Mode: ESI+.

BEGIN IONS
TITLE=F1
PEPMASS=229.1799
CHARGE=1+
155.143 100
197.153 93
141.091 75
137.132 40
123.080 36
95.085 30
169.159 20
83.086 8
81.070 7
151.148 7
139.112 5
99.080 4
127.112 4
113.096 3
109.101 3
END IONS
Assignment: C13H25O3+; most likely C13H24O3 as [M+H]+. No structure assigned. Confidence 0.99. Elutes at 577 s.
Peaks:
- 197.153 C12H21O2+ (loss of CH4O)
- 169.159 C11H21O+ (loss of C2H4O2)
- 155.143 C10H19O+ (loss of C3H6O2)
- 151.148 C11H19+ (loss of C2H6O3)
- 141.091 C8H13O2+ (loss of C5H12O)
- 139.112 C9H15O+ (loss of C4H10O2)
- 137.132 C10H17+ (loss of C3H8O3)
- 123.080 C8H11O+
- 99.080 C6H11O+
- 95.085 C7H11+
- 83.086 C6H11+
- 81.070 C6H9+

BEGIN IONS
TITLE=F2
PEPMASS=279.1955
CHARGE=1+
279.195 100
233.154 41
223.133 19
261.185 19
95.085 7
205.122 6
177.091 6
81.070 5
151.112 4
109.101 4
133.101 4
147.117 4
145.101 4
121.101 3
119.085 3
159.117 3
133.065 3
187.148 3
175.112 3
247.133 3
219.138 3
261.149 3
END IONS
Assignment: Ion formula C17H27O3+; adduct and structure open. Confidence 0.99. Elutes at 577 s.
Peaks:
- 279.195 C17H27O3+ precursor
- 261.185 C17H25O2+ (loss of H2O)
- 233.154 C15H21O2+ (loss of C2H6O)
- 223.133 C13H19O3+ (loss of C4H8)
- 219.138 C14H19O2+ (loss of C3H8O)
- 205.122 C13H17O2+ (loss of C4H10O)
- 187.148 C14H19+ (loss of C3H8O3)
- 177.091 C11H13O2+
- 175.112 C12H15O+
- 159.117 C12H15+
- 151.112 C10H15O+
- 147.117 C11H15+
- 145.101 C11H13+
- 133.101 C10H13+
- 133.065 C9H9O+
- 119.085 C9H11+
- 109.101 C8H13+
- 95.085 C7H11+
- 81.070 C6H9+

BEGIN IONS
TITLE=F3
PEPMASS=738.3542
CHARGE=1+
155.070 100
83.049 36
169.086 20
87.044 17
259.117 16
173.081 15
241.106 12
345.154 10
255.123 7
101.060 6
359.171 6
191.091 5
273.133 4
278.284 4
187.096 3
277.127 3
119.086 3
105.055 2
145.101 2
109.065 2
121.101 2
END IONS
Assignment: C33H56NO17+; most likely C33H52O17 as [M+NH4]+. No structure assigned. Likely class: Carboxylic acids and derivatives. Confidence 0.98. Elutes at 577 s.
Peaks:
- 345.154 C16H25O8+
- 273.133 C13H21O6+
- 259.117 C12H19O6+
- 255.123 C13H19O5+
- 241.106 C12H17O5+
- 191.091 C8H15O5+
- 173.081 C8H13O4+
- 169.086 C9H13O3+
- 155.070 C8H11O3+
- 101.060 C5H9O2+
- 87.044 C4H7O2+
- 83.049 C5H7O+

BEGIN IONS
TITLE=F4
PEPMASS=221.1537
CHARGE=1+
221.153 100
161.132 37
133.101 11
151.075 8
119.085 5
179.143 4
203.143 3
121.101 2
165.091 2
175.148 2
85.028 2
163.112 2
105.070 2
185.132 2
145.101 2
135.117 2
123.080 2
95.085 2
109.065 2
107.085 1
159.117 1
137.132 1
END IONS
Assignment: Ion formula C14H21O2+; adduct and structure open. Confidence 1.00. Elutes at 578 s.
Peaks:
- 221.153 C14H21O2+ precursor
- 203.143 C14H19O+ (loss of H2O)
- 185.132 C14H17+ (loss of 2 H2O)
- 179.143 C12H19O+ (loss of C2H2O)
- 175.148 C13H19+ (loss of CH2O2)
- 165.091 C10H13O2+ (loss of C4H8)
- 163.112 C11H15O+ (loss of C3H6O)
- 161.132 C12H17+ (loss of C2H4O2)
- 151.075 C9H11O2+ (loss of C5H10)
- 145.101 C11H13+ (loss of C3H8O2)
- 135.117 C10H15+ (loss of C4H6O2)
- 133.101 C10H13+ (loss of C4H8O2)
- 123.080 C8H11O+ (loss of C6H10O)
- 119.085 C9H11+
- 109.065 C7H9O+
- 105.070 C8H9+
- 95.085 C7H11+
- 85.028 C4H5O2+

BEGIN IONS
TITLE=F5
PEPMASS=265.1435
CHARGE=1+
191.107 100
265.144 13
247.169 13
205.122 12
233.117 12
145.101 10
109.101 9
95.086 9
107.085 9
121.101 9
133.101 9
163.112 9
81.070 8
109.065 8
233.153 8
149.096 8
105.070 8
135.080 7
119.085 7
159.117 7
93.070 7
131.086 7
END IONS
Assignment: C15H21O4+; most likely C15H20O4 as [M+H]+. No structure assigned. Confidence 0.86. Elutes at 579 s.
Peaks:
- 265.144 C15H21O4+ precursor
- 233.117 C14H17O3+ (loss of CH4O)
- 205.122 C13H17O2+ (loss of C2H4O2)
- 191.107 C12H15O2+ (loss of C3H6O2)
- 163.112 C11H15O+
- 159.117 C12H15+
- 149.096 C10H13O+
- 145.101 C11H13+
- 135.080 C9H11O+
- 133.101 C10H13+
- 131.086 C10H11+
- 119.085 C9H11+
- 109.101 C8H13+
- 109.065 C7H9O+
- 107.085 C8H11+
- 105.070 C8H9+
- 95.086 C7H11+
- 93.070 C7H9+
- 81.070 C6H9+

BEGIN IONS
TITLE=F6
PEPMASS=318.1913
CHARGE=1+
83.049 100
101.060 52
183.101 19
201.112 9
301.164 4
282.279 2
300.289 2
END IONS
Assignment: Ion formula C15H28NO6+; adduct and structure open. Confidence 1.00. Elutes at 580 s.
Peaks:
- 301.164 C15H25O6+ (loss of NH3)
- 201.112 C10H17O4+
- 183.101 C10H15O3+
- 101.060 C5H9O2+
- 83.049 C5H7O+

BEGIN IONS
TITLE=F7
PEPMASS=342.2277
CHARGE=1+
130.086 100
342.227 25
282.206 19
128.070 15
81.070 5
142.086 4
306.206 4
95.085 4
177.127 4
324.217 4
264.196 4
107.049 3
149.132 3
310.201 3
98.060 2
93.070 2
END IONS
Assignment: Ion formula C18H32NO5+; adduct and structure open. Likely class: Carboxylic acids and derivatives. Confidence 0.99. Elutes at 581 s.
Peaks:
- 342.227 C18H32NO5+ precursor
- 306.206 C18H28NO3+ (loss of 2 H2O)
- 282.206 C16H28NO3+ (loss of C2H4O2)
- 142.086 C7H12NO2+
- 130.086 C6H12NO2+
- 128.070 C6H10NO2+
- 81.070 C6H9+

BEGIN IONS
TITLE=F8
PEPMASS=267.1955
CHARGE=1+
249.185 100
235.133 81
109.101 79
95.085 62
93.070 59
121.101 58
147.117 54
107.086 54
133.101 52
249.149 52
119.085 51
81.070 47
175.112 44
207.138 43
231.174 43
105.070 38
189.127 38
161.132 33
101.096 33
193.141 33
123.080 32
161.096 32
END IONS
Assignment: Ion formula C16H27O3+; adduct and structure open. Confidence 1.00. Elutes at 582 s.
Peaks:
- 249.185 C16H25O2+ (loss of H2O)
- 231.174 C16H23O+ (loss of 2 H2O)
- 207.138 C13H19O2+ (loss of C3H8O)
- 189.127 C13H17O+ (loss of C3H10O2)
- 161.132 C12H17+
- 147.117 C11H15+
- 133.101 C10H13+
- 123.080 C8H11O+
- 119.085 C9H11+
- 109.101 C8H13+
- 107.086 C8H11+
- 105.070 C8H9+
- 101.096 C6H13O+
- 95.085 C7H11+
- 93.070 C7H9+
- 81.070 C6H9+

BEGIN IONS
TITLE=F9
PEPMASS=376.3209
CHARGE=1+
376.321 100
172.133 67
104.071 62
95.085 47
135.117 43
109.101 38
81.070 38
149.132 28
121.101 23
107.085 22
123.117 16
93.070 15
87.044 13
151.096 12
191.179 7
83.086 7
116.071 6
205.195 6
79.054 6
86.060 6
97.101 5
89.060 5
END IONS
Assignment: C24H42NO2+; most likely C24H41NO2 as [M+H]+. No structure assigned. Confidence 0.94. Elutes at 584 s.
Peaks:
- 376.321 C24H42NO2+ precursor
- 205.195 C15H25+
- 191.179 C14H23+
- 172.133 C9H18NO2+
- 149.132 C11H17+
- 135.117 C10H15+
- 123.117 C9H15+
- 116.071 C5H10NO2+
- 109.101 C8H13+
- 107.085 C8H11+
- 104.071 C4H10NO2+
- 97.101 C7H13+
- 95.085 C7H11+
- 93.070 C7H9+
- 87.044 C4H7O2+
- 86.060 C4H8NO+
- 83.086 C6H11+
- 81.070 C6H9+
- 79.054 C6H7+

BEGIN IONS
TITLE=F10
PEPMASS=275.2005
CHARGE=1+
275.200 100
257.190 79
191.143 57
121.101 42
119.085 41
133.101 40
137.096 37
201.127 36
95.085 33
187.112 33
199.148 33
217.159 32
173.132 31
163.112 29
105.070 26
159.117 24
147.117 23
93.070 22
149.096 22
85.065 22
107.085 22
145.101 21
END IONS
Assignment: Ion formula C18H27O2+; adduct and structure open. Confidence 1.00. Elutes at 584 s.
Peaks:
- 275.200 C18H27O2+ precursor
- 257.190 C18H25O+ (loss of H2O)
- 217.159 C15H21O+ (loss of C3H6O)
- 201.127 C14H17O+ (loss of C4H10O)
- 199.148 C15H19+ (loss of C3H8O2)
- 191.143 C13H19O+ (loss of C5H8O)
- 187.112 C13H15O+ (loss of C5H12O)
- 173.132 C13H17+
- 163.112 C11H15O+
- 159.117 C12H15+
- 149.096 C10H13O+
- 147.117 C11H15+
- 145.101 C11H13+
- 137.096 C9H13O+
- 133.101 C10H13+
- 119.085 C9H11+
- 107.085 C8H11+
- 105.070 C8H9+
- 95.085 C7H11+
- 93.070 C7H9+
- 85.065 C5H9O+

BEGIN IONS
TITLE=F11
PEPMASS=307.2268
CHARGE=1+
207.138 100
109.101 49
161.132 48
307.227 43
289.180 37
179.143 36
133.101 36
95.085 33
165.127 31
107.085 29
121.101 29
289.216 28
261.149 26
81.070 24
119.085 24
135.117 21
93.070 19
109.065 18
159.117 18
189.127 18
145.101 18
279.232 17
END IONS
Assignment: Ion formula C19H31O3+; adduct and structure open. Confidence 1.00. Elutes at 587 s.
Peaks:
- 307.227 C19H31O3+ precursor
- 289.216 C19H29O2+ (loss of H2O)
- 279.232 C18H31O2+ (loss of CO)
- 207.138 C13H19O2+
- 189.127 C13H17O+
- 179.143 C12H19O+
- 165.127 C11H17O+
- 161.132 C12H17+
- 159.117 C12H15+
- 145.101 C11H13+
- 135.117 C10H15+
- 133.101 C10H13+
- 119.085 C9H11+
- 109.101 C8H13+
- 109.065 C7H9O+
- 107.085 C8H11+
- 95.085 C7H11+
- 93.070 C7H9+
- 81.070 C6H9+

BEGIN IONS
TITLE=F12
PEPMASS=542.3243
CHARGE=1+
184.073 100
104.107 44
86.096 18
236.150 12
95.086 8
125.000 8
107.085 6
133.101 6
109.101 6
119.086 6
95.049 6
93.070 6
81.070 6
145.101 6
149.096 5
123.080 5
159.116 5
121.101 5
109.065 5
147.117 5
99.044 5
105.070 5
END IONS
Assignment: Fragments are those of a lysophosphatidylcholine. Mass fits LPC 20:5, C28H48NO7P, as [M+H]+. Elutes at 588 s.
Peaks:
- 184.073 C5H15NO4P+
- 159.116 C12H15+
- 149.096 C10H13O+
- 147.117 C11H15+
- 145.101 C11H13+
- 133.101 C10H13+
- 125.000 C2H6O4P+
- 123.080 C8H11O+
- 119.086 C9H11+
- 109.101 C8H13+
- 109.065 C7H9O+
- 107.085 C8H11+
- 105.070 C8H9+
- 104.107 C5H14NO+
- 99.044 C5H7O2+
- 95.086 C7H11+
- 95.049 C6H7O+
- 93.070 C7H9+
- 86.096 C5H12N+
- 81.070 C6H9+

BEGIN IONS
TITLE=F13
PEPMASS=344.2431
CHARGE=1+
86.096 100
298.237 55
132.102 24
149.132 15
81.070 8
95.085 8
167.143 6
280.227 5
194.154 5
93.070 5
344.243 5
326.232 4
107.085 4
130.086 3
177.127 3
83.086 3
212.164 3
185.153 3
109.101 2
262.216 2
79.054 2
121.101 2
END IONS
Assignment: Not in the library, but it fragments like 3-hydroxydecanoyl leucine (CCCCCCCC(O)CC(=O)NC(CC(C)C)C(=O)O) offset by +42.0106 = +C2H2O. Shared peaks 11, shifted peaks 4. Formula C18H33NO5, [M+H]+. The formula is firmer than the structure. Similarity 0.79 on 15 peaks. Elutes at 589 s.
Peaks:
- 344.243 C18H34NO5+ precursor
- 326.232 C18H32NO4+ (loss of H2O)
- 298.237 C17H32NO3+ (loss of CH2O2)
- 280.227 C17H30NO2+ (loss of CH2O2 + H2O)
- 177.127 C12H17O+
- 132.102 C6H14NO2+
- 130.086 C6H12NO2+
- 109.101 C8H13+
- 107.085 C8H11+
- 95.085 C7H11+
- 93.070 C7H9+
- 86.096 C5H12N+
- 83.086 C6H11+
- 81.070 C6H9+
- 79.054 C6H7+

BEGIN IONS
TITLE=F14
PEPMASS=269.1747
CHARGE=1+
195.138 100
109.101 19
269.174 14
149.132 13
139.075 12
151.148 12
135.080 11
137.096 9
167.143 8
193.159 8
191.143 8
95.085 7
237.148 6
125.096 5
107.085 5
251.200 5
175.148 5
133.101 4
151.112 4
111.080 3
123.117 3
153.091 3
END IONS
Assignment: C15H25O4+; most likely C15H24O4 as [M+H]+. No structure assigned. Confidence 0.91. Elutes at 590 s.
Peaks:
- 269.174 C15H25O4+ precursor
- 237.148 C14H21O3+ (loss of CH4O)
- 195.138 C12H19O2+ (loss of C3H6O2)
- 193.159 C13H21O+ (loss of C2H4O3)
- 191.143 C13H19O+ (loss of C2H6O3)
- 175.148 C13H19+ (loss of C2H6O4)
- 167.143 C11H19O+
- 151.148 C11H19+
- 149.132 C11H17+
- 139.075 C8H11O2+
- 137.096 C9H13O+
- 135.080 C9H11O+
- 125.096 C8H13O+
- 109.101 C8H13+
- 107.085 C8H11+
- 95.085 C7H11+

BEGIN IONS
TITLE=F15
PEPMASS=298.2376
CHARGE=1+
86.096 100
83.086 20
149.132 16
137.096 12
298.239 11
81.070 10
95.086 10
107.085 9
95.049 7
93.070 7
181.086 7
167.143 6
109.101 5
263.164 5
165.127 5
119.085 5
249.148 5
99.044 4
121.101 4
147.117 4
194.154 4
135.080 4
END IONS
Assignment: Ion formula C17H32NO3+; adduct and structure open. Confidence 1.00. May be an in-source fragment of F13. Elutes at 590 s.
Peaks:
- 298.239 C17H32NO3+ precursor
- 194.154 C12H20NO+
- 167.143 C11H19O+
- 165.127 C11H17O+
- 149.132 C11H17+
- 147.117 C11H15+
- 137.096 C9H13O+
- 135.080 C9H11O+
- 119.085 C9H11+
- 109.101 C8H13+
- 107.085 C8H11+
- 99.044 C5H7O2+
- 95.086 C7H11+
- 95.049 C6H7O+
- 93.070 C7H9+
- 86.096 C5H12N+
- 83.086 C6H11+
- 81.070 C6H9+

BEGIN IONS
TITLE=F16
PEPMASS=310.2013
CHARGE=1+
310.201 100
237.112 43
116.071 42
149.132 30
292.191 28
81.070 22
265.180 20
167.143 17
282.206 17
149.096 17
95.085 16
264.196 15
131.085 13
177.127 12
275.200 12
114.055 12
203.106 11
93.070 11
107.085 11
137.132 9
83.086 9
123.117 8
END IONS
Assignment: Ion formula C17H28NO4+; adduct and structure open. Confidence 0.99. Elutes at 591 s.
Peaks:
- 310.201 C17H28NO4+ precursor
- 292.191 C17H26NO3+ (loss of H2O)
- 282.206 C16H28NO3+ (loss of CO)
- 265.180 C16H25O3+ (loss of CH3NO)
- 264.196 C16H26NO2+ (loss of CH2O2)
- 237.112 C13H17O4+ (loss of C4H11N)
- 177.127 C12H17O+
- 167.143 C11H19O+
- 149.132 C11H17+
- 149.096 C10H13O+
- 137.132 C10H17+
- 131.085 C10H11+
- 123.117 C9H15+
- 116.071 C5H10NO2+
- 114.055 C5H8NO2+
- 107.085 C8H11+
- 95.085 C7H11+
- 93.070 C7H9+
- 83.086 C6H11+
- 81.070 C6H9+

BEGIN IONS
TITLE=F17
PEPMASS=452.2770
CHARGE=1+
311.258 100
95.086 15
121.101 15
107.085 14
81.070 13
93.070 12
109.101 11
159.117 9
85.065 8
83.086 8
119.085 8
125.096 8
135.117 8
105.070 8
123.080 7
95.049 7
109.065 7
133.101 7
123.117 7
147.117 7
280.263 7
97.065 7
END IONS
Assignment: Fragments are those of a lysophosphatidylethanolamine. Mass fits LPE 16:1, C21H42NO7P, as [M+H]+. The chain is known only by its carbons and double bonds. Elutes at 592 s.
Peaks:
- 311.258 C19H35O3+
- 280.263 C18H34NO+
- 159.117 C12H15+
- 147.117 C11H15+
- 135.117 C10H15+
- 133.101 C10H13+
- 125.096 C8H13O+
- 123.117 C9H15+
- 123.080 C8H11O+
- 119.085 C9H11+
- 109.101 C8H13+
- 109.065 C7H9O+
- 107.085 C8H11+
- 105.070 C8H9+
- 97.065 C6H9O+
- 95.086 C7H11+
- 95.049 C6H7O+
- 93.070 C7H9+
- 85.065 C5H9O+
- 83.086 C6H11+
- 81.070 C6H9+

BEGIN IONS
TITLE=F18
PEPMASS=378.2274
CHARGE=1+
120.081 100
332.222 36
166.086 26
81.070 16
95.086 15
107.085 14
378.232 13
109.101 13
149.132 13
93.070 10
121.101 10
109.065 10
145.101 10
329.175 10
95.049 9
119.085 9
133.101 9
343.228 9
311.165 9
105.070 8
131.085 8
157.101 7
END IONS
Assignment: Ion formula C21H32NO5+; adduct and structure open. Likely class: Carboxylic acids and derivatives. Confidence 0.99. Elutes at 594 s.
Peaks:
- 378.232 C21H32NO5+ precursor
- 332.222 C20H30NO3+ (loss of CH2O2)
- 329.175 C20H25O4+ (loss of CH7NO)
- 311.165 C20H23O3+ (loss of CH9NO2)
- 166.086 C9H12NO2+
- 157.101 C12H13+
- 149.132 C11H17+
- 145.101 C11H13+
- 133.101 C10H13+
- 131.085 C10H11+
- 120.081 C8H10N+
- 119.085 C9H11+
- 109.101 C8H13+
- 109.065 C7H9O+
- 107.085 C8H11+
- 105.070 C8H9+
- 95.086 C7H11+
- 95.049 C6H7O+
- 93.070 C7H9+
- 81.070 C6H9+

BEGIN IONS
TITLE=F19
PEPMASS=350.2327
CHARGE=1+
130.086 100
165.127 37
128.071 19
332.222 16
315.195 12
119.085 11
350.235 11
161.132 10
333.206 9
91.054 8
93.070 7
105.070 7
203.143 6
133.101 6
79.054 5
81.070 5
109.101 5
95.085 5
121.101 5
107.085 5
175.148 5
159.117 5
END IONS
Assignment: Ion formula C20H32NO4+; adduct and structure open. Confidence 1.00. Elutes at 596 s.
Peaks:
- 350.235 C20H32NO4+ precursor
- 333.206 C20H29O4+ (loss of NH3)
- 332.222 C20H30NO3+ (loss of H2O)
- 315.195 C20H27O3+ (loss of H2O + NH3)
- 203.143 C14H19O+
- 175.148 C13H19+
- 165.127 C11H17O+
- 161.132 C12H17+
- 159.117 C12H15+
- 133.101 C10H13+
- 130.086 C6H12NO2+
- 128.071 C6H10NO2+
- 119.085 C9H11+
- 109.101 C8H13+
- 107.085 C8H11+
- 105.070 C8H9+
- 95.085 C7H11+
- 93.070 C7H9+
- 91.054 C7H7+
- 81.070 C6H9+
- 79.054 C6H7+

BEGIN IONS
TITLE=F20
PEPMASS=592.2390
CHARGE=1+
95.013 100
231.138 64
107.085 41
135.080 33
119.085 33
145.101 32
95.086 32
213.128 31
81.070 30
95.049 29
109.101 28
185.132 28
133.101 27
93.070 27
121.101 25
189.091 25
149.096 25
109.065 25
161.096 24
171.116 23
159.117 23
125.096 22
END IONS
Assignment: C29H38NO12+; most likely C29H34O12 as [M+NH4]+. No structure assigned. Likely class: Prenol lipids. Confidence 0.99. Elutes at 596 s.
Peaks:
- 231.138 C15H19O2+
- 213.128 C15H17O+
- 189.091 C12H13O2+
- 185.132 C14H17+
- 171.116 C13H15+
- 161.096 C11H13O+
- 159.117 C12H15+
- 149.096 C10H13O+
- 145.101 C11H13+
- 135.080 C9H11O+
- 133.101 C10H13+
- 125.096 C8H13O+
- 119.085 C9H11+
- 109.101 C8H13+
- 109.065 C7H9O+
- 107.085 C8H11+
- 95.086 C7H11+
- 95.049 C6H7O+
- 95.013 C5H3O2+
- 93.070 C7H9+
- 81.070 C6H9+

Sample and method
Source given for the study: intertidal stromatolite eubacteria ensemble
MS platform: Q Exactive
Preparation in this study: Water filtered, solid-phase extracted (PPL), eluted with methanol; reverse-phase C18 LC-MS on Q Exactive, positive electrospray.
Site: S2
Material: pool water (dissolved organic matter)
Method: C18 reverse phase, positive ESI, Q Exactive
Setting: stromatolite barrage pool
Title: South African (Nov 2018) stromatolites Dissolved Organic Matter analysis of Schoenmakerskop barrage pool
